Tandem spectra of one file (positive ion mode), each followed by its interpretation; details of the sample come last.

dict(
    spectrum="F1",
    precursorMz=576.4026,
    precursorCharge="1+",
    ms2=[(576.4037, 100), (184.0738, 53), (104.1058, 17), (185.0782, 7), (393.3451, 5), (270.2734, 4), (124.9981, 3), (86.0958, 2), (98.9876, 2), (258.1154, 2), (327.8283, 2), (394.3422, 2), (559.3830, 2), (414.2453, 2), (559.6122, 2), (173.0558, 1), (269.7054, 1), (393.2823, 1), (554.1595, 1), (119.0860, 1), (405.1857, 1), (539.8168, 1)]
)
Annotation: Fragments are those of a lysophosphatidylcholine. Mass fits LPC 22:2, C30H58NO7P, as [M+H]+. RT 567 s.
Peaks:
576.4037 C30H59NO7P+ (precursor)
184.0738 C5H15NO4P+
86.0958 C5H12N+

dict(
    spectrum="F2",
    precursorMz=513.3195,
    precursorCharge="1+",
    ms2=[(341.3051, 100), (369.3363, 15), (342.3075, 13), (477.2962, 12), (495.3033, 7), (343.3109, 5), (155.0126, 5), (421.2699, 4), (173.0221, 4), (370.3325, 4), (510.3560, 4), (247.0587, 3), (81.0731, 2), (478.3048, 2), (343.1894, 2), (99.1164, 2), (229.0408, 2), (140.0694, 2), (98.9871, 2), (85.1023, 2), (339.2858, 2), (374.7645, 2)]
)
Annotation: [M+H]+ of LPG 18:0, C24H49O9P. (p = 0.95). RT 574 s.
Peaks:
369.3363 C23H45O3+ loss of CH5O6P
341.3051 C21H41O3+ loss of C3H9O6P
173.0221 C3H10O6P+

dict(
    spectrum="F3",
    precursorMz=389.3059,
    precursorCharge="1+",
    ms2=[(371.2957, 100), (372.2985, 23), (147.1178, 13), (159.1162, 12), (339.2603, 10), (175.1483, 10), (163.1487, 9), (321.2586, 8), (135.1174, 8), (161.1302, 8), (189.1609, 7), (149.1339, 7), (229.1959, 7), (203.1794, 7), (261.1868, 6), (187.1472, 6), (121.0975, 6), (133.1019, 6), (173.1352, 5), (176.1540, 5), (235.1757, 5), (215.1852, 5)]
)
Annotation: Ion formula C25H41O3+; adduct and structure open. Likely class: Steroids and steroid derivatives. (p = 1.00). RT 524 s.
Structure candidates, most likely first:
9% COC(=O)CCC(C)C1CCC2C3CC(O)C4CC(O)CCC4(C)C3CCC12C as [M+H-H2O]+
8% COC(=O)CCC(C)C1CCC2C3CC=C4CC(O)CCC4(C)C3CCC12C as [M+H]+
83% other
Peaks:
371.2957 C25H39O2+ loss of H2O
321.2586 C24H33+ loss of CH8O3
229.1959 C17H25+ loss of C8H16O3
203.1794 C15H23+ loss of C10H18O3
175.1483 C13H19+
163.1487 C12H19+
147.1178 C11H15+
135.1174 C10H15+
133.1019 C10H13+

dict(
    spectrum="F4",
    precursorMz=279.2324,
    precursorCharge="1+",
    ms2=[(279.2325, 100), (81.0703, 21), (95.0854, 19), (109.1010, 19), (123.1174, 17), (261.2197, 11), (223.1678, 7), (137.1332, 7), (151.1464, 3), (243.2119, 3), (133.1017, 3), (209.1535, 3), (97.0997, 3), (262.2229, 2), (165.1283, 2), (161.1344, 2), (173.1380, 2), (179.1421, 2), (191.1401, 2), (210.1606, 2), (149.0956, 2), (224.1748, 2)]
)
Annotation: Ion formula C18H31O2+; adduct and structure open. Likely class: Fatty Acyls. (p = 1.00). RT 580 s.
Peaks:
279.2325 C18H31O2+ (precursor)
243.2119 C18H27+ loss of 2 H2O
209.1535 C13H21O2+ loss of C5H10
165.1283 C11H17O+ loss of C7H14O
149.0956 C10H13O+ loss of C8H18O
137.1332 C10H17+ loss of C8H14O2
133.1017 C10H13+ loss of C8H18O2
123.1174 C9H15+ loss of C9H16O2
109.1010 C8H13+ loss of C10H18O2
95.0854 C7H11+ loss of C11H20O2
81.0703 C6H9+ loss of C12H22O2

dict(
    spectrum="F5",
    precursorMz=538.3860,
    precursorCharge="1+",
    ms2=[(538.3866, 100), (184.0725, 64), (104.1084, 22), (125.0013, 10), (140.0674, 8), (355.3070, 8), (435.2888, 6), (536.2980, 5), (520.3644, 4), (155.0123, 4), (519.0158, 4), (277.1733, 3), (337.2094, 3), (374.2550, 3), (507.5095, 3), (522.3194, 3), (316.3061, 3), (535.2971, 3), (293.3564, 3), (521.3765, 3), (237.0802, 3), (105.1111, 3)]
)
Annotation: [M+H]+ of LPC 19:0, C27H56NO7P (rule-based lipid annotation). RT 570 s.
Peaks:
538.3866 C27H57NO7P+ (precursor)
435.2888 C22H44O6P+ loss of C5H13NO

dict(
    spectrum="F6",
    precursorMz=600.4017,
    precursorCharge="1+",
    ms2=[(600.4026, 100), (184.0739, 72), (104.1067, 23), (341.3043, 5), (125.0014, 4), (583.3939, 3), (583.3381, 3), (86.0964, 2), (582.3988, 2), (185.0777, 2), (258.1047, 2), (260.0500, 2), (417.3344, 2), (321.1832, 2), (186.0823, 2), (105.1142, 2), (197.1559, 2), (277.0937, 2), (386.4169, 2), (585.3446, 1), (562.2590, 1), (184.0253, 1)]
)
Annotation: LPC 24:4, C32H58NO7P, [M+H]+; lysophosphatidylcholine by its class-specific fragments. RT 554 s.
Peaks:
600.4026 C32H59NO7P+ (precursor)
184.0739 C5H15NO4P+
104.1067 C5H14NO+

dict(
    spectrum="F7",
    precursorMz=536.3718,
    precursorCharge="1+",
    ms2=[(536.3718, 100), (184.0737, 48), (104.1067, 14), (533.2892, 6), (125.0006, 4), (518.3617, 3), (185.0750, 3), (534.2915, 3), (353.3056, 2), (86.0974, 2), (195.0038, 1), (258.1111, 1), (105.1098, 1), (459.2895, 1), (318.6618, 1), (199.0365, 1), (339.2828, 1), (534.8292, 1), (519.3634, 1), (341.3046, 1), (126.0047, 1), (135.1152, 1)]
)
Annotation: Lipid: LPC 19:1 (C27H54NO7P, [M+H]+). RT 528 s.
Peaks:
536.3718 C27H55NO7P+ (precursor)
518.3617 C27H53NO6P+ loss of H2O
353.3056 C22H41O3+ loss of C5H14NO4P
184.0737 C5H15NO4P+
125.0006 C2H6O4P+
104.1067 C5H14NO+

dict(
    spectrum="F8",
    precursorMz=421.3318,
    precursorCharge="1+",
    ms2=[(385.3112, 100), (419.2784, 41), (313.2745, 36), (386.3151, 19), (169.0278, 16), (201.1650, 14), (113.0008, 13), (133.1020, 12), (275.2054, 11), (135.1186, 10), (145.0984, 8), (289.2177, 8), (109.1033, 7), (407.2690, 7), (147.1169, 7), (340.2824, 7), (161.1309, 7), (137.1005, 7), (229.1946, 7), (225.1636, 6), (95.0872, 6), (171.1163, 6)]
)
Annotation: Ion formula C26H45O4+; adduct and structure open. Likely class: Steroids and steroid derivatives. (p = 0.99). RT 549 s.
Structure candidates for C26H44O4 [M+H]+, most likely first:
10% Obeticholic acid, CCC1C(O)C2C3CCC(C(C)CCC(=O)O)C3(C)CCC2C2(C)CCC(O)CC12
9% CCC1(O)CC2CC(O)CCC2(C)C2CCC3(C)C(C(C)CCC(=O)O)CCC3C21
8% CCOC(=O)CCC(C)C1CCC2C3CCC4CC(O)CCC4(C)C3CC(O)C12C
4% CCOC(=O)CCC(C)C1CCC2C3C(O)CC4CC(O)CCC4(C)C3CCC12C
69% other
Peaks:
385.3112 C26H41O2+ loss of 2 H2O
313.2745 C19H37O3+ loss of C7H8O
289.2177 C19H29O2+ loss of C7H16O2
225.1636 C17H21+ loss of C9H24O4
201.1650 C15H21+
147.1169 C11H15+
133.1020 C10H13+

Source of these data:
Organism: Mus musculus
MS platform: Bruker impact HD (Q-TOF)
Preparation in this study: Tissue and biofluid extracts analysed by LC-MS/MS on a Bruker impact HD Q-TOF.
Treatment: saline (vehicle control)
Time: embryonic day 17.5
Material: colon
Dataset: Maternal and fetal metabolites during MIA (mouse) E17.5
Keywords: Microbiome, pregnancy, fetomaternal
